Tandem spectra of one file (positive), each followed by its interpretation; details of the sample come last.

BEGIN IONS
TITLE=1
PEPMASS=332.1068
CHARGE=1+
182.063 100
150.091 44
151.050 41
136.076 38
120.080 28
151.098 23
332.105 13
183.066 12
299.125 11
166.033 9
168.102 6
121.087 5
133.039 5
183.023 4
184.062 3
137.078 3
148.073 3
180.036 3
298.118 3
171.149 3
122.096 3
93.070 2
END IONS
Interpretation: C16H18N3O3S+; most likely C16H17N3O3S as [M+H]+. No structure assigned. Likely class: Benzimidazoles. Estimated probability 0.98. tR 188 s.
Annotated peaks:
  332.105 = C16H18N3O3S+ precursor
  299.125 = C16H17N3O3+•
  182.063 = C9H12NOS+
  168.102 = C9H14NO2+
  166.033 = C8H8NOS+
  151.098 = C9H13NO+•
  151.050 = C7H7N2O2+
  150.091 = C9H12NO+
  136.076 = C8H10NO+
  133.039 = C7H5N2O+
  120.080 = C8H10N+

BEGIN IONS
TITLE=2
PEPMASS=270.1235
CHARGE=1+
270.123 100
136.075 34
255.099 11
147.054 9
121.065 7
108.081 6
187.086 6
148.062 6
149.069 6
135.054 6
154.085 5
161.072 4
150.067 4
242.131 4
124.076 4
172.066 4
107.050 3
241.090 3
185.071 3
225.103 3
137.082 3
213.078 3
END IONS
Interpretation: C15H16N3O2+; most likely C15H15N3O2 as [M+H]+. No structure assigned. Likely class: Benzimidazoles. Estimated probability 0.92. tR 205 s.
Possible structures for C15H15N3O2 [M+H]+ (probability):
  0.19 Cc1c[nH]c(Cc2nc3ccc(O)cc3[nH]2)c(C)c1=O (in silico)
  0.81 something else
Annotated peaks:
  270.123 = C15H16N3O2+ precursor
  255.099 = C14H13N3O2+•
  225.103 = C14H13N2O+
  187.086 = C11H11N2O+
  185.071 = C11H9N2O+
  161.072 = C9H9N2O+
  154.085 = C8H12NO2+
  150.067 = C7H8N3O+
  147.054 = C8H7N2O+
  136.075 = C8H10NO+
  124.076 = C7H10NO+
  121.065 = C8H9O+
  108.081 = C7H10N+
  107.050 = C7H7O+

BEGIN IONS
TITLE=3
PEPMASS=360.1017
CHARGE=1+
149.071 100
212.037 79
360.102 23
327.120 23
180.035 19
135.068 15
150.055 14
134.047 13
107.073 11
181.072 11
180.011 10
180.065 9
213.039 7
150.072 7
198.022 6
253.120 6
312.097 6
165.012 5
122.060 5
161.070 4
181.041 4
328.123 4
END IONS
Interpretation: [M+H]+, C17H17N3O4S, COc1ccc2[nH]c(SCc3ncc(C(=O)O)c(OC)c3C)nc2c1, Omeprazole sulfide 5-carboxylic acid [level 2]. tR 215 s.
Annotated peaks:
  360.102 = C17H18N3O4S+ precursor
  327.120 = C17H17N3O4+•
  312.097 = C16H14N3O4+
  212.037 = C9H10NO3S+
  181.072 = C9H11NO3+•
  180.065 = C9H10NO3+
  180.035 = C8H8N2OS+•
  165.012 = C7H5N2OS+
  161.070 = C9H9N2O+
  150.055 = C8H8NO2+
  149.071 = C8H9N2O+
  135.068 = C8H9NO+•
  134.047 = C7H6N2O+•
  122.060 = C7H8NO+
  107.073 = C7H9N+•

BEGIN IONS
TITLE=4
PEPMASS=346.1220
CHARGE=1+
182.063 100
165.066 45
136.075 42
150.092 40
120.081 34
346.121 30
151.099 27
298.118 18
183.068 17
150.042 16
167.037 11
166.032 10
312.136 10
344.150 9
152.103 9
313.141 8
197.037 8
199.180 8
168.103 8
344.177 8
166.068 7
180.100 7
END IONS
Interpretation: C17H20N3O3S+; most likely C17H19N3O3S as [M+H]+. No structure assigned. Likely class: Benzimidazoles. Estimated probability 0.97. tR 219 s.
Possible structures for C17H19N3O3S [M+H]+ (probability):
  0.08 COc1cc2[nH]c(SCc3ncc(C)c(OC)c3C)nc2cc1O (in silico)
  0.06 COc1ccc2c(c1)N=C(SCc1ncc(C)c(OC)c1C)[NH+]2[O-]
  0.03 COc1ccc2nc(SCc3ncc(C)c(OC)c3C)[nH]c2c1O (in silico)
  0.83 something else
Annotated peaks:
  346.121 = C17H20N3O3S+ precursor
  312.136 = C17H18N3O3+
  298.118 = C16H16N3O3+
  197.037 = C8H9N2O2S+
  182.063 = C9H12NOS+
  166.032 = C8H8NOS+
  165.066 = C8H9N2O2+
  151.099 = C9H13NO+•
  150.092 = C9H12NO+
  150.042 = C7H6N2O2+•
  136.075 = C8H10NO+
  120.081 = C8H10N+

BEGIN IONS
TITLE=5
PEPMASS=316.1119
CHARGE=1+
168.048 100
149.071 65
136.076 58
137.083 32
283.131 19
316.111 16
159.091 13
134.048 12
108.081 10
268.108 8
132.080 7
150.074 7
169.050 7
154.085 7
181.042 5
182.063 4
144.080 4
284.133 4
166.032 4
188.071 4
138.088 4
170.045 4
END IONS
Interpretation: [M+H]+ of Omeprazole 4-desmethylthioether (C16H17N3O2S); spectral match. COc1ccc2[nH]c(SCc3[nH]cc(C)c(=O)c3C)nc2c1. Class: Organoheterocyclic compounds > Benzimidazoles. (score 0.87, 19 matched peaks). tR 220 s.
Annotated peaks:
  316.111 = C16H18N3O2S+ precursor
  283.131 = C16H17N3O2+•
  268.108 = C15H14N3O2+
  181.042 = C8H9N2OS+
  168.048 = C8H10NOS+
  166.032 = C8H8NOS+
  149.071 = C8H9N2O+
  137.083 = C8H11NO+•
  136.076 = C8H10NO+
  134.048 = C7H6N2O+•
  108.081 = C7H10N+

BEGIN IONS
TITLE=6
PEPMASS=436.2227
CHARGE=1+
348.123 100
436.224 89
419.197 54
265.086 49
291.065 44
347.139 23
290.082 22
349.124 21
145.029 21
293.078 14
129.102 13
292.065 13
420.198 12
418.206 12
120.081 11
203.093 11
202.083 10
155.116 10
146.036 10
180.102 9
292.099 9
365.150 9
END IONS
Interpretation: C25H30N3O4+; most likely C25H29N3O4 as [M+H]+. No structure assigned. Estimated probability 0.95. tR 221 s.
Possible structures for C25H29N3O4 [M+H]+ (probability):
  0.28 Cadabicine, O=C1C=Cc2ccc(O)c(c2)Oc2ccc(cc2)C=CC(=O)NCCCNCCCCN1
  0.08 O=C1C=Cc2ccc(cc2)Oc2cc(ccc2O)C=CC(=O)NCCCNCCCCN1 (in silico)
  0.64 something else
Annotated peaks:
  436.224 = C25H30N3O4+ precursor
  419.197 = C25H27N2O4+
  365.150 = C21H21N2O4+
  348.123 = C21H18NO4+
  347.139 = C21H19N2O3+
  293.078 = C16H11N3O3+•
  291.065 = C18H11O4+
  290.082 = C18H12NO3+
  265.086 = C17H13O3+
  203.093 = C12H13NO2+•
  202.083 = C7H12N3O4+
  180.102 = C10H14NO2+
  145.029 = C9H5O2+
  129.102 = C6H13N2O+
  120.081 = C8H10N+

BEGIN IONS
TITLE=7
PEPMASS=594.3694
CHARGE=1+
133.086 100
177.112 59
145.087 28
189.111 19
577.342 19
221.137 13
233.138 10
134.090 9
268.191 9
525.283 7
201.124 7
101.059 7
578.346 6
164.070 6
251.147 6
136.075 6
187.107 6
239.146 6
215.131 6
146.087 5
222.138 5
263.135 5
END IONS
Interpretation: C25H56NO14+; most likely C25H52O14 as [M+NH4]+. No structure assigned. Estimated probability 0.92. tR 225 s.
Possible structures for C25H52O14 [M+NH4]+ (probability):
  0.13 OCCOCCOCCOCCOCCOCCOCC(O)COCCOCCOCCOCCOCCO (in silico)
  0.07 COC(O)COCCOCCOCCOCCOCCOCCOCCOCCOCCOCCOCCO
  0.80 something else
Annotated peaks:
  577.342 = C25H53O14+
  268.191 = C15H26NO3+
  251.147 = C11H23O6+
  233.138 = C11H21O5+
  221.137 = C10H21O5+
  189.111 = C9H17O4+
  177.112 = C8H17O4+
  164.070 = C9H10NO2+
  145.087 = C7H13O3+
  133.086 = C6H13O3+
  101.059 = C5H9O2+

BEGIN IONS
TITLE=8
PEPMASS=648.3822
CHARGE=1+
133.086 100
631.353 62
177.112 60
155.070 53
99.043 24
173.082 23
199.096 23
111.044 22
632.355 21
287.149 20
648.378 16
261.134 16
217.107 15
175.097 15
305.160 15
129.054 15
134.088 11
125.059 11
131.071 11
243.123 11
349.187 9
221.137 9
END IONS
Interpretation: Composition C28H58NO15+; not identified further. Estimated probability 0.96. tR 242 s.
Annotated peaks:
  648.378 = C28H58NO15+ precursor
  631.353 = C28H55O15+
  305.160 = C14H25O7+
  287.149 = C14H23O6+
  261.134 = C12H21O6+
  243.123 = C12H19O5+
  221.137 = C10H21O5+
  217.107 = C10H17O5+
  199.096 = C10H15O4+
  177.112 = C8H17O4+
  175.097 = C8H15O4+
  173.082 = C11H11NO+•
  155.070 = C8H11O3+
  133.086 = C6H13O3+
  131.071 = C6H11O3+
  129.054 = C6H9O3+
  125.059 = C7H9O2+
  111.044 = C6H7O2+
  99.043 = C5H7O2+

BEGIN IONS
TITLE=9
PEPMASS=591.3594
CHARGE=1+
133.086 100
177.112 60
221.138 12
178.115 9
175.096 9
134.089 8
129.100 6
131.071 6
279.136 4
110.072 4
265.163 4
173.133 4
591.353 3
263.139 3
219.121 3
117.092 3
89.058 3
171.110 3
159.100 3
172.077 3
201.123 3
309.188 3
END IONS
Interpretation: Composition C26H55O14+; not identified further. Likely class: Organooxygen compounds. Estimated probability 0.93. tR 243 s.
Annotated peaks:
  591.353 = C26H55O14+ precursor
  279.136 = C19H19O2+
  221.138 = C10H21O5+
  177.112 = C8H17O4+
  175.096 = C8H15O4+
  133.086 = C6H13O3+
  131.071 = C6H11O3+

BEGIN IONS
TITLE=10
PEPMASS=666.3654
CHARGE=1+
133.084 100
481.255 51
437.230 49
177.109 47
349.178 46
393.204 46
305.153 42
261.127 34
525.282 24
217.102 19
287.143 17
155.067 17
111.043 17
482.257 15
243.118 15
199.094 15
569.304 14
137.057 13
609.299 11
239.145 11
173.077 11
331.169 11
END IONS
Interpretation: Formula C37H44FN9O2 ([M+H]+), rings plus double bonds: 20. No structure assigned. tR 295 s.
Annotated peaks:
  609.299 = C33H36FN9O2+•
  525.282 = C30H35N7O2+•
  393.204 = C21H25N6O2+
  239.145 = C14H20FO2+
  217.102 = C14H14FO+
  199.094 = C6H11N6O2+

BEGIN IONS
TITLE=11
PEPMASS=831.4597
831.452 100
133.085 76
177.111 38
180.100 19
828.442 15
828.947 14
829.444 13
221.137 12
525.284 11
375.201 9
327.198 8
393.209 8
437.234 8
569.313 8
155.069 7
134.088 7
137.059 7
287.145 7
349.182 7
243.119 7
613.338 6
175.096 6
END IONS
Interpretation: No annotation. tR 318 s.

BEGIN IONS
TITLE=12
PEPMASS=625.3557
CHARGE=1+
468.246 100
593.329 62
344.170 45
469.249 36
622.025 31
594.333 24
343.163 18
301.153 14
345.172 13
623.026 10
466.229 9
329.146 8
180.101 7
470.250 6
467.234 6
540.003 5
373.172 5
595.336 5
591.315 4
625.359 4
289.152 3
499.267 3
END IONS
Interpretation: C34H49N4O7+; most likely C34H48N4O7 as [M+H]+. No structure assigned. Likely class: Tetrapyrroles and derivatives. Estimated probability 0.94. tR 321 s.
Annotated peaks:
  625.359 = C34H49N4O7+ precursor
  593.329 = C33H45N4O6+
  468.246 = C26H34N3O5+
  373.172 = C15H25N4O7+
  344.170 = C16H26NO7+
  329.146 = C13H21N4O6+
  301.153 = C17H21N2O3+

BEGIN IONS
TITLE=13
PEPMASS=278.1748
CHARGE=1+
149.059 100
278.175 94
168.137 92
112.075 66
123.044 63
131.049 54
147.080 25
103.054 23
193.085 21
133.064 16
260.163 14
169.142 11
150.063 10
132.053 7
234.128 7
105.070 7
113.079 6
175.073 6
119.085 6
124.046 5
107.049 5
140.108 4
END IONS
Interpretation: C16H24NO3+; most likely C16H23NO3 as [M+H]+. No structure assigned. Estimated probability 0.81. tR 336 s.
Possible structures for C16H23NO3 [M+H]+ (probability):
  0.44 O=C(CCCCc1ccc(O)c(O)c1)N1CCCCC1
  0.56 something else
Annotated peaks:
  278.175 = C16H24NO3+ precursor
  260.163 = C16H22NO2+
  193.085 = C11H13O3+
  168.137 = C10H18NO+
  149.059 = C9H9O2+
  147.080 = C10H11O+
  140.108 = C8H14NO+
  133.064 = C9H9O+
  131.049 = C9H7O+
  123.044 = C7H7O2+
  119.085 = C9H11+
  112.075 = C6H10NO+
  107.049 = C7H7O+
  105.070 = C8H9+
  103.054 = C8H7+

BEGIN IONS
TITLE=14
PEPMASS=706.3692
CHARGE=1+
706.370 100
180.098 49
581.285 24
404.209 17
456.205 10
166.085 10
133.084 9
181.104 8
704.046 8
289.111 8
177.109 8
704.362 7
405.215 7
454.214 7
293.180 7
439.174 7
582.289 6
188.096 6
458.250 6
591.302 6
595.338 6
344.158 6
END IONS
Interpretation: Ion C41H46F2N7O2+; neutral C41H45F2N7O2, RDBE 22; structure open. tR 354 s.
Annotated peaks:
  706.370 = C41H46F2N7O2+ precursor
  591.302 = C36H37F2N6+
  581.285 = C34H35F2N6O+
  458.250 = C30H33FNO2+
  439.174 = C27H21F2N4+
  404.209 = C23H26N5O2+
  344.158 = C19H20F2N3O+
  293.180 = C17H23F2N2+
  289.111 = C14H14FN4O2+

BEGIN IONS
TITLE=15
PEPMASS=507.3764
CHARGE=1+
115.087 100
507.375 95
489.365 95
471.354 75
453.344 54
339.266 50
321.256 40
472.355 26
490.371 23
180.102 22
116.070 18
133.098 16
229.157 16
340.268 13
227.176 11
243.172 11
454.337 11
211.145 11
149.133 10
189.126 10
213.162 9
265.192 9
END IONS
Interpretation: C29H51N2O5+; most likely C29H50N2O5 as [M+H]+. No structure assigned. Likely class: Steroids and steroid derivatives. Estimated probability 0.94. tR 378 s.
Possible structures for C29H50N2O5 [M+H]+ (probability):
  0.05 CC(CCC(=O)NC(CCCN)C(=O)O)C1CCC2C3C(O)CC4CCCCC4(C)C3CC(O)C12C (in silico)
  0.05 Ornithine-DCA, CC(CCC(=O)NC(CCCN)C(=O)O)C1CCC2C3CCC4CC(O)CCC4(C)C3CC(O)C12C (in silico)
  0.03 CC(CCC(=O)NCCCC(N)C(=O)O)C1CCC2C3CCC4CC(O)CCC4(C)C3CC(O)C12C (in silico)
  0.87 something else
Annotated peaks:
  507.375 = C29H51N2O5+ precursor
  489.365 = C29H49N2O4+
  454.337 = C25H46N2O5+•
  265.192 = C15H25N2O2+
  229.157 = C16H21O+
  227.176 = C12H23N2O2+
  189.126 = C13H17O+
  180.102 = C10H14NO2+
  149.133 = C11H17+
  133.098 = C5H13N2O2+
  116.070 = C5H10NO2+
  115.087 = C5H11N2O+

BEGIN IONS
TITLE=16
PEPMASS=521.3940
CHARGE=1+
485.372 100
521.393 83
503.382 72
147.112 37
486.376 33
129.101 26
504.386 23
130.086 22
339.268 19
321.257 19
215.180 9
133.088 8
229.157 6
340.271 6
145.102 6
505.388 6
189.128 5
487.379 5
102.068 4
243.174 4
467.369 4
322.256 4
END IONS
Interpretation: Level 2: Lys-DCA | C30H52N2O5 | [M+H]+ | OC(=O)C(CCCCN)NC(=O)CCC(C)C1CCC2C3CCC4CC(O)CCC4(C)C3CC(O)C12C Could also be Lys-CDCA (CC(CCC(=O)NC(CCCCN)C(=O)O)C1CCC2C3C(O)CC4CC(O)CCC4(C)C3CCC12C). tR 383 s.
Annotated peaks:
  521.393 = C30H53N2O5+ precursor
  503.382 = C30H51N2O4+
  485.372 = C30H49N2O3+
  243.174 = C17H23O+
  229.157 = C16H21O+
  215.180 = C16H23+
  147.112 = C6H15N2O2+
  130.086 = C6H12NO2+
  129.101 = C6H13N2O+

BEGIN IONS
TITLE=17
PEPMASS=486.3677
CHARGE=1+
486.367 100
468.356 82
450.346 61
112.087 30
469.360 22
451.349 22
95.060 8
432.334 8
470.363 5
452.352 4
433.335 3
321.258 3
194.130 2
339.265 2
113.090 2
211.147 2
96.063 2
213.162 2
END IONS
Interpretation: C29H48N3O3+; most likely C29H47N3O3 as [M+H]+. No structure assigned. Likely class: Steroids and steroid derivatives. Estimated probability 0.96. tR 389 s.
Possible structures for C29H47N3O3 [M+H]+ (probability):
  0.10 CC(CCC(=O)NCCc1cnc[nH]1)C1CCC2C3CC(O)C4CC(O)CCC4(C)C3CCC12C (in silico)
  0.90 something else
Annotated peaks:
  486.367 = C29H48N3O3+ precursor
  468.356 = C29H46N3O2+
  450.346 = C29H44N3O+
  112.087 = C5H10N3+
  95.060 = C5H7N2+

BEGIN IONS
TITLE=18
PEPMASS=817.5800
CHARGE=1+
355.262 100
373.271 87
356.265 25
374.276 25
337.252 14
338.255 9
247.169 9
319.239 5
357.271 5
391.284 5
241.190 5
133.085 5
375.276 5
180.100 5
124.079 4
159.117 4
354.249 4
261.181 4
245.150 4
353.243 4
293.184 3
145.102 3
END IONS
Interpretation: Best ion formula, uncertain: C48H81O10+. Estimated probability 0.72. tR 389 s.
Possible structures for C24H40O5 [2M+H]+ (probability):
  0.30 cholic acid, CC(CCC(=O)O)C1CCC2C3C(O)CC4CC(O)CCC4(C)C3CC(O)C12C
  0.70 something else
Annotated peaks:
  391.284 = C24H39O4+
  373.271 = C24H37O3+
  355.262 = C24H35O2+
  337.252 = C24H33O+
  247.169 = C16H23O2+
  159.117 = C12H15+

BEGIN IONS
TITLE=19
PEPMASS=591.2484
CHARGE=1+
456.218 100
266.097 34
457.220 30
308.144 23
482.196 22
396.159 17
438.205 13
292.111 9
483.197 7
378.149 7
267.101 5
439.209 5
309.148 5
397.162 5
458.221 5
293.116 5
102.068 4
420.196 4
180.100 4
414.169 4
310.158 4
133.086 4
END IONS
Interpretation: C33H36FN2O7+; most likely C33H35FN2O7 as [M+H]+. No structure assigned. Likely class: Pyrroles. Estimated probability 0.96. tR 408 s.

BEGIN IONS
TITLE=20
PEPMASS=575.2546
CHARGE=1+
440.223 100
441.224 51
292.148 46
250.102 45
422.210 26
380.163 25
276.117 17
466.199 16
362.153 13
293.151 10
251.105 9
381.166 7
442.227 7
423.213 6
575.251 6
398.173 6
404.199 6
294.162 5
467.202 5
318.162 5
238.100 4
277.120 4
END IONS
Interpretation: Formula C33H35FN2O6, ion [M+H]+. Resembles para-Hydroxyatorvastatin (CC(C)c1c(C(=O)Nc2ccc(O)cc2)c(-c2ccccc2)c(-c2ccc(F)cc2)n1CCC(O)CC(O)CC(=O)O) but not peak for peak; possibly an isomer. The isomer ortho-Hydroxyatorvastatin (CC(C)c1c(C(=O)Nc2ccccc2O)c(-c2ccccc2)c(-c2ccc(F)cc2)n1CCC(O)CC(O)CC(=O)O) fits about as well. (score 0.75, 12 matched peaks). tR 409 s.
Annotated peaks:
  575.251 = C33H36FN2O6+ precursor
  398.173 = C26H24NO3+
  292.148 = C20H19FN+
  276.117 = C19H15FN+
  250.102 = C17H13FN+

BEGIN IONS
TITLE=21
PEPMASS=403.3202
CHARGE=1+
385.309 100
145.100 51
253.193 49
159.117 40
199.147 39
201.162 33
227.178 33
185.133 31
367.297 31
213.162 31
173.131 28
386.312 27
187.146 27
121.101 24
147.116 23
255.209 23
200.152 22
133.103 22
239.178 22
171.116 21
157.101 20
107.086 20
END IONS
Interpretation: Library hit: CC(CCC(O)CCO)C1CCC2C3C(O)CC4CC(O)CCC4(C)C3CC(O)C12C; C26H46O5; [M+H-2H2O]+. Compound class: Steroids and steroid derivatives. tR 413 s.
Annotated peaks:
  385.309 = C26H41O2+
  367.297 = C26H39O+
  255.209 = C19H27+
  227.178 = C17H23+
  213.162 = C16H21+
  199.147 = C15H19+
  185.133 = C14H17+
  171.116 = C13H15+
  159.117 = C12H15+
  157.101 = C12H13+
  147.116 = C11H15+
  145.100 = C11H13+
  121.101 = C9H13+
  107.086 = C8H11+

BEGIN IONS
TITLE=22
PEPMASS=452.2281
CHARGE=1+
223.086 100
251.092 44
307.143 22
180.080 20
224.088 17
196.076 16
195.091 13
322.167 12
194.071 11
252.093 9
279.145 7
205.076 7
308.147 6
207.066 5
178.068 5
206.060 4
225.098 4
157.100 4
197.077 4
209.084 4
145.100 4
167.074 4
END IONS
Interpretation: C24H30N5O4+; most likely C24H29N5O4 as [M+H]+. No structure assigned. Likely class: Carboxylic acids and derivatives. Estimated probability 0.96. tR 413 s.
Possible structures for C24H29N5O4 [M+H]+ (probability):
  0.09 CCCCC(=O)N(Cc1ccc(-c2ccccc2-c2nn[nH]n2)c(O)c1)C(C(=O)O)C(C)C (in silico)
  0.04 Valeryl-4-hydroxyvalsartan, CC(O)CCC(=O)N(Cc1ccc(-c2ccccc2-c2nn[nH]n2)cc1)C(C(=O)O)C(C)C
  0.87 something else
Annotated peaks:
  322.167 = C18H20N5O+
  307.143 = C19H19N2O2+
  279.145 = C13H19N4O3+
  251.092 = C14H11N4O+
  225.098 = C9H13N4O3+
  223.086 = C14H11N2O+
  206.060 = C14H8NO+
  205.076 = C14H9N2+
  196.076 = C13H10NO+
  195.091 = C13H11N2+
  194.071 = C12H8N3+
  180.080 = C13H10N+
  157.100 = C12H13+

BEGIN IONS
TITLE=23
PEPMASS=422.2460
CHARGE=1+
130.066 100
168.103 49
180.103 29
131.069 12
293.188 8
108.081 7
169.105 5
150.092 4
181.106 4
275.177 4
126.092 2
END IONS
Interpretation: C25H32N3O3+; most likely C25H31N3O3 as [M+H]+. No structure assigned. Estimated probability 0.90. tR 419 s.
Annotated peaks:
  168.103 = C9H14NO2+
  130.066 = C9H8N+
  108.081 = C7H10N+

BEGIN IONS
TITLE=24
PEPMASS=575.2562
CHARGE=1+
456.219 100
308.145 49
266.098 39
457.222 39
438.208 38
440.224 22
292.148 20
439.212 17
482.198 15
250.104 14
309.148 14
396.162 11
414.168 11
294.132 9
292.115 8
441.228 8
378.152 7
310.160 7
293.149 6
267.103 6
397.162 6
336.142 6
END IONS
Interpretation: C33H36FN2O6+; most likely C33H35FN2O6 as [M+H]+. No structure assigned. Likely class: Pyrroles. Estimated probability 0.96. tR 429 s.
Annotated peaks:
  397.162 = C23H25O6+
  396.162 = C23H23FNO4+
  336.142 = C17H22NO6+
  308.145 = C20H19FNO+
  294.132 = C15H20NO5+
  292.148 = C20H19FN+
  250.104 = C17H13FN+

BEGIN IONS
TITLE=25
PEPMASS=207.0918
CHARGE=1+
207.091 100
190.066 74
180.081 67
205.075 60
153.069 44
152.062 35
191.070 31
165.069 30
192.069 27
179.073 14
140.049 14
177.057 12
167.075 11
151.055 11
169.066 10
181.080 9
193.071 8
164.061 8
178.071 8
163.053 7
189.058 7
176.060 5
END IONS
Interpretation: Composition C14H11N2+; not identified further. Estimated probability 1.00. tR 449 s.
Annotated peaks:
  207.091 = C14H11N2+ precursor
  190.066 = C14H8N+
  180.081 = C13H10N+
  179.073 = C13H9N+•
  177.057 = C13H7N+•
  165.069 = C13H9+
  164.061 = C13H8+•
  163.053 = C13H7+
  152.062 = C12H8+•
  151.055 = C12H7+
  140.049 = C10H6N+

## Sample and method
Listed for the study as a whole: Homo sapiens, Rattus norvegicus
Acquired on: maXis
Preparation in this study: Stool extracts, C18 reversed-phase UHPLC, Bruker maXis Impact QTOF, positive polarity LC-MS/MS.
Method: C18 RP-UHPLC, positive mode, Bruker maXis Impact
Material: stool
Data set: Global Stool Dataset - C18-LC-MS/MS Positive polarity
Tags: Stool
